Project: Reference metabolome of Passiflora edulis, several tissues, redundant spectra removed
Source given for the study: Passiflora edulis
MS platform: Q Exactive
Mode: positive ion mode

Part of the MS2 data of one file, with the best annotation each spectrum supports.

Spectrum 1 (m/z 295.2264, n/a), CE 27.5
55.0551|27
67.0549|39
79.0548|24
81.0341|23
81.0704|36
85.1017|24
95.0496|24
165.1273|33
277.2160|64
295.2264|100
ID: The ion is C18H31O3+. (p = 1.00).
Peak assignments: 55.0551 = C4H7+; 67.0549 = C5H7+; 79.0548 = C6H7+; 81.0341 = C5H5O+; 81.0704 = C6H9+; 85.1017 = C6H13+; 95.0496 = C6H7O+; 165.1273 = C11H17O+; 277.2160 = C18H29O2+ (H2O lost); 295.2264 = C18H31O3+ precursor

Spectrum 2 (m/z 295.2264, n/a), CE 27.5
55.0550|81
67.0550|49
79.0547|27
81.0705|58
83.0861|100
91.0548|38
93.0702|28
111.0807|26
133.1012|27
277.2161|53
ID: The ion is C18H31O3+. (p = 1.00).
Peak assignments: 55.0550 = C4H7+; 67.0550 = C5H7+; 79.0547 = C6H7+; 81.0705 = C6H9+; 83.0861 = C6H11+; 91.0548 = C7H7+; 93.0702 = C7H9+; 111.0807 = C7H11O+; 133.1012 = C10H13+; 277.2161 = C18H29O2+ (H2O lost)

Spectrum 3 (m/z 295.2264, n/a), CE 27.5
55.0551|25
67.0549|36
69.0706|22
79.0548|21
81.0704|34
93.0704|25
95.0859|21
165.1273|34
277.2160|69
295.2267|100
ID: The ion is C18H31O3+. (p = 1.00).
Peak assignments: 55.0551 = C4H7+; 67.0549 = C5H7+; 69.0706 = C5H9+; 79.0548 = C6H7+; 81.0704 = C6H9+; 93.0704 = C7H9+; 95.0859 = C7H11+; 165.1273 = C11H17O+; 277.2160 = C18H29O2+ (H2O lost); 295.2267 = C18H31O3+ precursor

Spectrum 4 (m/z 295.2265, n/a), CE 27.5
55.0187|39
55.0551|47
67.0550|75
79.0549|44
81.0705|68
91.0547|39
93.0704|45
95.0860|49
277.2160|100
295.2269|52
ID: The ion is C18H31O3+. (p = 1.00).
Peak assignments: 55.0187 = C3H3O+; 55.0551 = C4H7+; 67.0550 = C5H7+; 79.0549 = C6H7+; 81.0705 = C6H9+; 91.0547 = C7H7+; 93.0704 = C7H9+; 95.0860 = C7H11+; 277.2160 = C18H29O2+ (H2O lost); 295.2269 = C18H31O3+ precursor

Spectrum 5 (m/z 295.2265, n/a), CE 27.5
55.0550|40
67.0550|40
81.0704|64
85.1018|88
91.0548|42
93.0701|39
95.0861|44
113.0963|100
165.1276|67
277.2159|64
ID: The ion is C18H31O3+. (p = 1.00).
Possible structures for C18H30O3 [M+H]+ (probability): 8-(5-hexylfuran-2-yl)octanoic acid, CCCCCCc1ccc(CCCCCCCC(=O)O)o1, p=23%; other, p=77%
Peak assignments: 55.0550 = C4H7+; 67.0550 = C5H7+; 81.0704 = C6H9+; 85.1018 = C6H13+; 91.0548 = C7H7+; 93.0701 = C7H9+; 95.0861 = C7H11+; 113.0963 = C7H13O+; 165.1276 = C11H17O+; 277.2159 = C18H29O2+ (H2O lost)

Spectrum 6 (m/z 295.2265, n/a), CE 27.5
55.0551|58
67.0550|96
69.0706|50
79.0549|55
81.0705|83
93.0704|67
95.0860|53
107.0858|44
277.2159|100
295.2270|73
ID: The ion is C18H31O3+. (p = 1.00).
Peak assignments: 55.0551 = C4H7+; 67.0550 = C5H7+; 69.0706 = C5H9+; 79.0549 = C6H7+; 81.0705 = C6H9+; 93.0704 = C7H9+; 95.0860 = C7H11+; 107.0858 = C8H11+; 277.2159 = C18H29O2+ (H2O lost); 295.2270 = C18H31O3+ precursor

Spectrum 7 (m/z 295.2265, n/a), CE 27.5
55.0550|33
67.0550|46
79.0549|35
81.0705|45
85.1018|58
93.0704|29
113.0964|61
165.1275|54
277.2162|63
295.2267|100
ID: The ion is C18H31O3+. (p = 1.00).
Possible structures for C18H30O3 [M+H]+ (probability): 8-(5-hexylfuran-2-yl)octanoic acid, CCCCCCc1ccc(CCCCCCCC(=O)O)o1, p=23%; other, p=77%
Peak assignments: 55.0550 = C4H7+; 67.0550 = C5H7+; 79.0549 = C6H7+; 81.0705 = C6H9+; 85.1018 = C6H13+; 93.0704 = C7H9+; 113.0964 = C7H13O+; 165.1275 = C11H17O+; 277.2162 = C18H29O2+ (H2O lost); 295.2267 = C18H31O3+ precursor

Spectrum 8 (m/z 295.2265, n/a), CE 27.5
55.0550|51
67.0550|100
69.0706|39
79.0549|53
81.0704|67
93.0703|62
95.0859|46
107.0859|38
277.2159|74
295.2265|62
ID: The ion is C18H31O3+. (p = 1.00).
Peak assignments: 55.0550 = C4H7+; 67.0550 = C5H7+; 69.0706 = C5H9+; 79.0549 = C6H7+; 81.0704 = C6H9+; 93.0703 = C7H9+; 95.0859 = C7H11+; 107.0859 = C8H11+; 277.2159 = C18H29O2+ (H2O lost); 295.2265 = C18H31O3+ precursor

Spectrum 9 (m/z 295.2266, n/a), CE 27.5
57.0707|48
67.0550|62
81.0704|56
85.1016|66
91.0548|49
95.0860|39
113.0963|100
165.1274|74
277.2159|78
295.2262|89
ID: The ion is C18H31O3+. (p = 1.00).
Possible structures for C18H30O3 [M+H]+ (probability): 8-(5-hexylfuran-2-yl)octanoic acid, CCCCCCc1ccc(CCCCCCCC(=O)O)o1, p=23%; other, p=77%
Peak assignments: 57.0707 = C4H9+; 67.0550 = C5H7+; 81.0704 = C6H9+; 85.1016 = C6H13+; 91.0548 = C7H7+; 95.0860 = C7H11+; 113.0963 = C7H13O+; 165.1274 = C11H17O+; 277.2159 = C18H29O2+ (H2O lost); 295.2262 = C18H31O3+ precursor

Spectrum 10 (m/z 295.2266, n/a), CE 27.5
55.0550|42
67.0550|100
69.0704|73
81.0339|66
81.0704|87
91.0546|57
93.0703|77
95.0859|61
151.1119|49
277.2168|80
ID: The ion is C18H31O3+. (p = 1.00).
Peak assignments: 55.0550 = C4H7+; 67.0550 = C5H7+; 69.0704 = C5H9+; 81.0339 = C5H5O+; 81.0704 = C6H9+; 91.0546 = C7H7+; 93.0703 = C7H9+; 95.0859 = C7H11+; 151.1119 = C10H15O+; 277.2168 = C18H29O2+ (H2O lost)

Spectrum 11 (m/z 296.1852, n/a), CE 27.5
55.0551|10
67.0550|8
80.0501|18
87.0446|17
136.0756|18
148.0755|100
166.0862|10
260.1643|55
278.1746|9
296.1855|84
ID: Ion C16H26NO4+, likely [M+H]+ of C16H25NO4; structure open. (p = 0.99).
Peak assignments: 55.0551 = C4H7+; 67.0550 = C5H7+; 80.0501 = C5H6N+; 87.0446 = C4H7O2+; 136.0756 = C8H10NO+; 148.0755 = C9H10NO+; 166.0862 = C9H12NO2+; 260.1643 = C16H22NO2+ (2 H2O lost); 296.1855 = C16H26NO4+ precursor

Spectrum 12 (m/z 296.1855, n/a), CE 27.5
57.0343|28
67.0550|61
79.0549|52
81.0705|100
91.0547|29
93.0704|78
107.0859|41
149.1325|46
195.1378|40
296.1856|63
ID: The ion is C16H26NO4+. (p = 0.99).
Peak assignments: 57.0343 = C3H5O+; 67.0550 = C5H7+; 79.0549 = C6H7+; 81.0705 = C6H9+; 91.0547 = C7H7+; 93.0704 = C7H9+; 107.0859 = C8H11+; 149.1325 = C11H17+; 195.1378 = C12H19O2+; 296.1856 = C16H26NO4+ precursor

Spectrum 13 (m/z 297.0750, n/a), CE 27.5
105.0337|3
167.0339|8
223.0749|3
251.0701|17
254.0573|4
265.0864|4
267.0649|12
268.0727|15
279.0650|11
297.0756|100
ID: Ion C17H13O5+, likely [M+H]+ of C17H12O5; structure open. (p = 0.97).
Possible structures for C17H12O5 [M+H]+ (probability): O=CCc1c(O)cc2oc(-c3ccccc3)cc(=O)c2c1O (in silico), p=10%; other, p=90%
Peak assignments: 105.0337 = C7H5O+; 167.0339 = C8H7O4+; 223.0749 = C15H11O2+ (C2H2O3 lost); 251.0701 = C16H11O3+ (CH2O2 lost); 254.0573 = C15H10O4+•; 267.0649 = C16H11O4+ (CH2O lost); 268.0727 = C16H12O4+•; 279.0650 = C17H11O4+ (H2O lost); 297.0756 = C17H13O5+ precursor

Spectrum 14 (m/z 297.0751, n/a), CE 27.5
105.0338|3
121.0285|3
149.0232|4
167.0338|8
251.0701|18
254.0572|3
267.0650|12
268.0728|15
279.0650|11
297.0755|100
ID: Ion C17H13O5+, likely [M+H]+ of C17H12O5; structure open. (p = 0.97).
Possible structures for C17H12O5 [M+H]+ (probability): O=CCc1c(O)cc2oc(-c3ccccc3)cc(=O)c2c1O (in silico), p=10%; other, p=90%
Peak assignments: 105.0338 = C7H5O+; 121.0285 = C7H5O2+; 149.0232 = C8H5O3+; 167.0338 = C8H7O4+; 251.0701 = C16H11O3+ (CH2O2 lost); 254.0572 = C15H10O4+•; 267.0650 = C16H11O4+ (CH2O lost); 268.0728 = C16H12O4+•; 279.0650 = C17H11O4+ (H2O lost); 297.0755 = C17H13O5+ precursor

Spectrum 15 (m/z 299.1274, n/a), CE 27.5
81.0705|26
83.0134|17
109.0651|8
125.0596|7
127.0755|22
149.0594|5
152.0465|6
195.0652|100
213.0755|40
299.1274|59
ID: Ion C18H19O4+, likely [M+H]+ of C18H18O4; structure open. (p = 0.96).
Possible structures for C18H18O4 [M+H]+ (probability): CC1=C(O)C(C)(C)C2=C(C(=O)CC(c3ccccc3)O2)C1=O, p=24%; CC1=C(O)C(C)(C)C(=O)C2=C1OC(c1ccccc1)CC2=O, p=10%; CC1C(=O)C(C(=O)C=Cc2ccccc2)C(=O)C(C)(C)C1=O, p=7%; other, p=59%
Peak assignments: 81.0705 = C6H9+; 83.0134 = C4H3O2+; 109.0651 = C7H9O+; 125.0596 = C7H9O2+; 127.0755 = C7H11O2+; 149.0594 = C9H9O2+; 195.0652 = C10H11O4+; 299.1274 = C18H19O4+ precursor

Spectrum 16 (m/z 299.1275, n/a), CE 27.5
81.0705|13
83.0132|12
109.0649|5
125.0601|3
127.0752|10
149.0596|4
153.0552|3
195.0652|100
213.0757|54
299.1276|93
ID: Ion C18H19O4+, likely [M+H]+ of C18H18O4; structure open. (p = 0.96).
Possible structures for C18H18O4 [M+H]+ (probability): CC1=C(O)C(C)(C)C2=C(C(=O)CC(c3ccccc3)O2)C1=O, p=24%; CC1=C(O)C(C)(C)C(=O)C2=C1OC(c1ccccc1)CC2=O, p=10%; CC1C(=O)C(C(=O)C=Cc2ccccc2)C(=O)C(C)(C)C1=O, p=7%; other, p=59%
Peak assignments: 81.0705 = C6H9+; 83.0132 = C4H3O2+; 109.0649 = C7H9O+; 127.0752 = C7H11O2+; 149.0596 = C9H9O2+; 195.0652 = C10H11O4+; 299.1276 = C18H19O4+ precursor

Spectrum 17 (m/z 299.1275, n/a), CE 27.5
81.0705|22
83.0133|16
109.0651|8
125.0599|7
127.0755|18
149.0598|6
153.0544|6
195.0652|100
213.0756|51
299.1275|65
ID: Ion C18H19O4+, likely [M+H]+ of C18H18O4; structure open. (p = 0.96).
Possible structures for C18H18O4 [M+H]+ (probability): CC1=C(O)C(C)(C)C2=C(C(=O)CC(c3ccccc3)O2)C1=O, p=24%; CC1=C(O)C(C)(C)C(=O)C2=C1OC(c1ccccc1)CC2=O, p=10%; CC1C(=O)C(C(=O)C=Cc2ccccc2)C(=O)C(C)(C)C1=O, p=7%; other, p=59%
Peak assignments: 81.0705 = C6H9+; 83.0133 = C4H3O2+; 109.0651 = C7H9O+; 125.0599 = C7H9O2+; 127.0755 = C7H11O2+; 149.0598 = C9H9O2+; 153.0544 = C8H9O3+; 195.0652 = C10H11O4+; 299.1275 = C18H19O4+ precursor

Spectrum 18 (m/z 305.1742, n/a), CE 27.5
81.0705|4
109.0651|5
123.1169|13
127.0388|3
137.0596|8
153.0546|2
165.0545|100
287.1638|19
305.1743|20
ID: The ion is C18H25O4+. (p = 1.00).
Peak assignments: 81.0705 = C6H9+; 109.0651 = C7H9O+; 123.1169 = C9H15+; 137.0596 = C8H9O2+; 165.0545 = C9H9O3+; 287.1638 = C18H23O3+ (H2O lost); 305.1743 = C18H25O4+ precursor

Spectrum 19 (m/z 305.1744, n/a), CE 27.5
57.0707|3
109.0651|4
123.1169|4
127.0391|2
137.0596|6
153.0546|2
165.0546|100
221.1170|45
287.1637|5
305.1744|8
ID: The ion is C18H25O4+. (p = 1.00).
Peak assignments: 109.0651 = C7H9O+; 123.1169 = C9H15+; 137.0596 = C8H9O2+; 165.0546 = C9H9O3+; 221.1170 = C13H17O3+ (C5H8O lost); 305.1744 = C18H25O4+ precursor

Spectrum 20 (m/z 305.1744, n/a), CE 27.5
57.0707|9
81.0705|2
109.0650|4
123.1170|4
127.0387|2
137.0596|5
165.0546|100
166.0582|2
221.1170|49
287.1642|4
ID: The ion is C18H25O4+. (p = 1.00).
Peak assignments: 57.0707 = C4H9+; 137.0596 = C8H9O2+; 165.0546 = C9H9O3+; 221.1170 = C13H17O3+ (C5H8O lost)

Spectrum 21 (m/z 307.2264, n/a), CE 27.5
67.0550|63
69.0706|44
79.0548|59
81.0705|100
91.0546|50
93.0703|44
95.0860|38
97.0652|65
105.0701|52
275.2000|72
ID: The ion is C19H31O3+. (p = 1.00).
Possible structures for C19H30O3 [M+H]+ (probability): CCC=CCC1C(=O)C=CC1CCCCCCCC(=O)OC, p=10%; other, p=90%
Peak assignments: 67.0550 = C5H7+; 69.0706 = C5H9+; 79.0548 = C6H7+; 81.0705 = C6H9+; 91.0546 = C7H7+; 93.0703 = C7H9+; 95.0860 = C7H11+; 97.0652 = C6H9O+; 105.0701 = C8H9+

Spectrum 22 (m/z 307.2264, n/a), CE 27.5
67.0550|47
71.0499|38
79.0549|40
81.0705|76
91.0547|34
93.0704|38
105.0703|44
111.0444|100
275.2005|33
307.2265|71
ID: The ion is C19H31O3+. (p = 1.00).
Peak assignments: 67.0550 = C5H7+; 71.0499 = C4H7O+; 79.0549 = C6H7+; 81.0705 = C6H9+; 91.0547 = C7H7+; 93.0704 = C7H9+; 105.0703 = C8H9+; 111.0444 = C6H7O2+; 275.2005 = C18H27O2+ (CH4O lost); 307.2265 = C19H31O3+ precursor

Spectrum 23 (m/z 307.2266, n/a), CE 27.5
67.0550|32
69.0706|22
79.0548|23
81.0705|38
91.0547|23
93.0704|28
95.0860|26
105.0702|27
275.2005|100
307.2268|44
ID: The ion is C19H31O3+. (p = 1.00).
Possible structures for C19H30O3 [M+H]+ (probability): CCC=CCC1C(=O)C=CC1CCCCCCCC(=O)OC, p=10%; other, p=90%
Peak assignments: 67.0550 = C5H7+; 69.0706 = C5H9+; 79.0548 = C6H7+; 81.0705 = C6H9+; 91.0547 = C7H7+; 93.0704 = C7H9+; 95.0860 = C7H11+; 105.0702 = C8H9+; 275.2005 = C18H27O2+ (CH4O lost); 307.2268 = C19H31O3+ precursor

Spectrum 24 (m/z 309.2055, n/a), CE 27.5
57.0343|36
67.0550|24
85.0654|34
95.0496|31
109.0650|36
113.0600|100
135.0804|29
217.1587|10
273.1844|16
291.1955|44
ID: The ion is C18H29O4+. (p = 0.97).
Possible structures for C18H28O4 [M+H]+ (probability): 9-L1-PhytoP (LMFA02030005), CCC1=C(C=CC(O)CCCCCCCC(=O)O)CCC1=O, p=11%; other, p=89%
Peak assignments: 57.0343 = C3H5O+; 67.0550 = C5H7+; 85.0654 = C5H9O+; 95.0496 = C6H7O+; 109.0650 = C7H9O+; 113.0600 = C6H9O2+; 135.0804 = C9H11O+; 217.1587 = C15H21O+ (C3H8O3 lost); 291.1955 = C18H27O3+ (H2O lost)

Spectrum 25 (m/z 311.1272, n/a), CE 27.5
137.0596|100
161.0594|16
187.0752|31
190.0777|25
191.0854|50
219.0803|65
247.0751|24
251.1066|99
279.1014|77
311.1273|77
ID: The ion is C19H19O4+. (p = 1.00).
Peak assignments: 137.0596 = C8H9O2+; 161.0594 = C10H9O2+; 187.0752 = C12H11O2+; 190.0777 = C15H10+•; 191.0854 = C15H11+; 219.0803 = C16H11O+ (C3H8O3 lost); 247.0751 = C17H11O2+ (C2H8O2 lost); 251.1066 = C17H15O2+ (C2H4O2 lost); 279.1014 = C18H15O3+ (CH4O lost); 311.1273 = C19H19O4+ precursor

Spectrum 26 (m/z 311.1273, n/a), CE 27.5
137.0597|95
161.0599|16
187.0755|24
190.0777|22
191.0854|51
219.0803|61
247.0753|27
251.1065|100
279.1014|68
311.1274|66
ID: The ion is C19H19O4+. (p = 1.00).
Peak assignments: 137.0597 = C8H9O2+; 161.0599 = C10H9O2+; 187.0755 = C12H11O2+; 190.0777 = C15H10+•; 191.0854 = C15H11+; 219.0803 = C16H11O+ (C3H8O3 lost); 247.0753 = C17H11O2+ (C2H8O2 lost); 251.1065 = C17H15O2+ (C2H4O2 lost); 279.1014 = C18H15O3+ (CH4O lost); 311.1274 = C19H19O4+ precursor

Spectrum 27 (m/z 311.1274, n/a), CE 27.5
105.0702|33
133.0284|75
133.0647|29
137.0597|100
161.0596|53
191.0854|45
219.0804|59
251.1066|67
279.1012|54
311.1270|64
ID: The ion is C19H19O4+. (p = 0.99).
Peak assignments: 105.0702 = C8H9+; 133.0284 = C8H5O2+; 133.0647 = C9H9O+; 137.0597 = C8H9O2+; 161.0596 = C10H9O2+; 191.0854 = C15H11+; 219.0804 = C16H11O+ (C3H8O3 lost); 251.1066 = C17H15O2+ (C2H4O2 lost); 279.1012 = C18H15O3+ (CH4O lost); 311.1270 = C19H19O4+ precursor

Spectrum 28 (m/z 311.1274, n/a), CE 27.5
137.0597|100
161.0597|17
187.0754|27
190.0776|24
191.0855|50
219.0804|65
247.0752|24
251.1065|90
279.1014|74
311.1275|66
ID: The ion is C19H19O4+. (p = 1.00).
Peak assignments: 137.0597 = C8H9O2+; 161.0597 = C10H9O2+; 187.0754 = C12H11O2+; 190.0776 = C15H10+•; 191.0855 = C15H11+; 219.0804 = C16H11O+ (C3H8O3 lost); 247.0752 = C17H11O2+ (C2H8O2 lost); 251.1065 = C17H15O2+ (C2H4O2 lost); 279.1014 = C18H15O3+ (CH4O lost); 311.1275 = C19H19O4+ precursor

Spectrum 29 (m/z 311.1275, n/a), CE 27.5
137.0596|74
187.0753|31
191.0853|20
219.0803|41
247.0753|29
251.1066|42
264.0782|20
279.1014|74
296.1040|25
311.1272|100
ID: The ion is C19H19O4+. (p = 1.00).
Peak assignments: 137.0596 = C8H9O2+; 187.0753 = C12H11O2+; 191.0853 = C15H11+; 219.0803 = C16H11O+ (C3H8O3 lost); 247.0753 = C17H11O2+ (C2H8O2 lost); 251.1066 = C17H15O2+ (C2H4O2 lost); 264.0782 = C17H12O3+•; 279.1014 = C18H15O3+ (CH4O lost); 296.1040 = C18H16O4+•; 311.1272 = C19H19O4+ precursor

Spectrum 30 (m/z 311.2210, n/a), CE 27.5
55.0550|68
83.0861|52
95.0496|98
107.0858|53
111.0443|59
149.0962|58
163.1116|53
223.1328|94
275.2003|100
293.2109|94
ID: The ion is C18H31O4+. (p = 1.00).
Peak assignments: 55.0550 = C4H7+; 83.0861 = C6H11+; 95.0496 = C6H7O+; 107.0858 = C8H11+; 111.0443 = C6H7O2+; 149.0962 = C10H13O+; 163.1116 = C11H15O+; 223.1328 = C13H19O3+ (C5H12O lost); 275.2003 = C18H27O2+ (2 H2O lost); 293.2109 = C18H29O3+ (H2O lost)

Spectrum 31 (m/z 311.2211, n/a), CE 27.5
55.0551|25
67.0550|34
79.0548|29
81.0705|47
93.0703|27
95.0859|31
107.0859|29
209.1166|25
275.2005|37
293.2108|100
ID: The ion is C18H31O4+. (p = 1.00).
Peak assignments: 55.0551 = C4H7+; 67.0550 = C5H7+; 79.0548 = C6H7+; 81.0705 = C6H9+; 93.0703 = C7H9+; 95.0859 = C7H11+; 107.0859 = C8H11+; 275.2005 = C18H27O2+ (2 H2O lost); 293.2108 = C18H29O3+ (H2O lost)

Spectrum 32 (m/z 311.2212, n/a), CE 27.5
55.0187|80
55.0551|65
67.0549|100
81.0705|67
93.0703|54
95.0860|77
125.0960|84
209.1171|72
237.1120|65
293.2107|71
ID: The ion is C18H31O4+. (p = 1.00).
Peak assignments: 55.0187 = C3H3O+; 55.0551 = C4H7+; 67.0549 = C5H7+; 81.0705 = C6H9+; 93.0703 = C7H9+; 95.0860 = C7H11+; 125.0960 = C8H13O+; 209.1171 = C12H17O3+

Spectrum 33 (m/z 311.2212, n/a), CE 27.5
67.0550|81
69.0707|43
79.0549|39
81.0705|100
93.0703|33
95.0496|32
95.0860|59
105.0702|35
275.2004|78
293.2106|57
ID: The ion is C18H31O4+. Likely class: Fatty Acyls. (p = 1.00).
Peak assignments: 67.0550 = C5H7+; 69.0707 = C5H9+; 79.0549 = C6H7+; 81.0705 = C6H9+; 93.0703 = C7H9+; 95.0496 = C6H7O+; 95.0860 = C7H11+; 105.0702 = C8H9+; 275.2004 = C18H27O2+ (2 H2O lost)

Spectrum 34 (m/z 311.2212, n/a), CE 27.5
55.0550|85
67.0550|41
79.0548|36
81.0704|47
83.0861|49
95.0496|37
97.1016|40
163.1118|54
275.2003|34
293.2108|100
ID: The ion is C18H31O4+. (p = 1.00).
Peak assignments: 55.0550 = C4H7+; 67.0550 = C5H7+; 79.0548 = C6H7+; 81.0704 = C6H9+; 83.0861 = C6H11+; 95.0496 = C6H7O+; 97.1016 = C7H13+; 163.1118 = C11H15O+; 275.2003 = C18H27O2+ (2 H2O lost); 293.2108 = C18H29O3+ (H2O lost)

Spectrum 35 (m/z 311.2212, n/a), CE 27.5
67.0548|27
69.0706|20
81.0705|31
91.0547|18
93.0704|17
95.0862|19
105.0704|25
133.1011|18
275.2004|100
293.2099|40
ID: The ion is C18H31O4+. Likely class: Fatty Acyls. (p = 1.00).
Peak assignments: 67.0548 = C5H7+; 69.0706 = C5H9+; 81.0705 = C6H9+; 91.0547 = C7H7+; 93.0704 = C7H9+; 95.0862 = C7H11+; 105.0704 = C8H9+; 133.1011 = C10H13+; 275.2004 = C18H27O2+ (2 H2O lost)

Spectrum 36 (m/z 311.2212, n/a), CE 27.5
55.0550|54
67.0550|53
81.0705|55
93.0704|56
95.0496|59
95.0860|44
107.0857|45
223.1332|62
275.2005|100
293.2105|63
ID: The ion is C18H31O4+. Likely class: Fatty Acyls. (p = 1.00).
Peak assignments: 55.0550 = C4H7+; 67.0550 = C5H7+; 81.0705 = C6H9+; 93.0704 = C7H9+; 95.0496 = C6H7O+; 95.0860 = C7H11+; 107.0857 = C8H11+; 223.1332 = C13H19O3+ (C5H12O lost); 275.2005 = C18H27O2+ (2 H2O lost)

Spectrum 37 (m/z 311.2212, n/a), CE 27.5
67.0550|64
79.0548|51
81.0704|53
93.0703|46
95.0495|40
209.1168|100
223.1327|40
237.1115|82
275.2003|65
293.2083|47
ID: The ion is C18H31O4+. (p = 0.99).
Peak assignments: 67.0550 = C5H7+; 79.0548 = C6H7+; 81.0704 = C6H9+; 93.0703 = C7H9+; 95.0495 = C6H7O+; 209.1168 = C12H17O3+; 223.1327 = C13H19O3+ (C5H12O lost); 275.2003 = C18H27O2+ (2 H2O lost)

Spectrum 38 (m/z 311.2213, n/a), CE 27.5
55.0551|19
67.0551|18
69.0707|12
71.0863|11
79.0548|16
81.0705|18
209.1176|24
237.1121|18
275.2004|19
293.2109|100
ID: The ion is C18H31O4+. (p = 1.00).
Peak assignments: 55.0551 = C4H7+; 67.0551 = C5H7+; 69.0707 = C5H9+; 71.0863 = C5H11+; 79.0548 = C6H7+; 81.0705 = C6H9+; 209.1176 = C12H17O3+; 275.2004 = C18H27O2+ (2 H2O lost); 293.2109 = C18H29O3+ (H2O lost)
